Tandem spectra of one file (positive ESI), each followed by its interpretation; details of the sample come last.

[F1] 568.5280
[252.2667, 199] [C17H34N+], [253.2725, 49], [264.2671, 1000] [C18H34N+], [265.2704, 204], [282.2773, 194] [C18H36NO+], [283.2799, 68], [550.5273, 42]
ID: Ion C35H70NO4+, likely [M+H]+ of C35H69NO4; structure open. Likely class: Sphingolipids. Observed at 608 s.
Chance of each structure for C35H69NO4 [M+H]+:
- CCCCCCCCCCCCCC=CC(O)C(CO)NC(=O)CCCCCCCCCCCCCCCOC: 0.18
- none of these: 0.82

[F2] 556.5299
[252.2670, 280] [C17H34N+], [253.2691, 42], [264.2669, 1000] [C18H34N+], [265.2705, 197], [266.2787, 37] [C18H36N+], [282.2779, 127] [C18H36NO+], [283.2794, 42], [506.4914, 34], [518.4941, 31], [536.5031, 32], [538.5173, 36] [C34H68NO3+]
ID: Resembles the [M+H]+ spectrum of Cer 34:1;O2 (m/z 538.5194); the precursor differs by +H2O. 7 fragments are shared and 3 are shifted. That gives C34H70NO4+. Probably water added: a hydrated form, or a less dehydrated ion of the same compound; the site is not known. The scaffold is a hypothesis. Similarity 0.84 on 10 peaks. Observed at 612 s.

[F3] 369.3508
[81.0679, 202] [C6H9+], [95.0833, 272] [C7H11+], [105.0678, 170] [C8H9+], [107.0831, 227] [C8H11+], [109.0984, 243] [C8H13+], [119.0827, 212] [C9H11+], [121.0992, 238] [C9H13+], [133.0987, 272] [C10H13+], [135.1142, 353] [C10H15+], [147.1140, 1000] [C11H15+], [149.1303, 300] [C11H17+], [161.1300, 633] [C12H17+], [175.1458, 322] [C13H19+], [369.3485, 383] [C27H45+ precursor]
ID: Ion formula C27H45+; adduct and structure open. May be an in-source fragment. Observed at 618 s.

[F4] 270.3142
[88.0738, 32], [184.2042, 41] [C12H26N+], [186.2179, 504] [C12H28N+], [254.2428, 64], [270.3129, 1000] [C18H40N+ precursor]
ID: Ion formula C18H40N+; adduct and structure open. Observed at 621 s.

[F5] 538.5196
[252.2682, 97], [264.2672, 1000] [C18H34N+], [265.2704, 257], [282.2779, 152] [C18H36NO+], [283.2831, 47], [520.5086, 34]
ID: Head-group and chain ions give ceramide: Cer 18:1;O2/16:0, C34H67NO3, [M+H]+. Observed at 636 s.

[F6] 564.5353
[252.2675, 140] [C17H34N+], [264.2669, 1000] [C18H34N+], [265.2693, 203], [282.2778, 192] [C18H36NO+], [283.2814, 31]
ID: Lipid: Cer 18:1;O2/18:1 (C36H69NO3, [M+H]+). Observed at 640 s.

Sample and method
Source: Homo sapiens
Acquired on: maXis
Preparation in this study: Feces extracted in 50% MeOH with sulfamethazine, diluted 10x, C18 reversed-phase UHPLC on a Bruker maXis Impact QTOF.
Sample metadata: extract: 50% methanol; material: feces; method: C18 RP-UHPLC, Bruker maXis Impact; treatment: no buffer; clinical group: HIV infection with opioid and methamphetamine addiction
Data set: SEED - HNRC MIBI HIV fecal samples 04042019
Keywords: CMI, SEED, HIV, fecal, Human
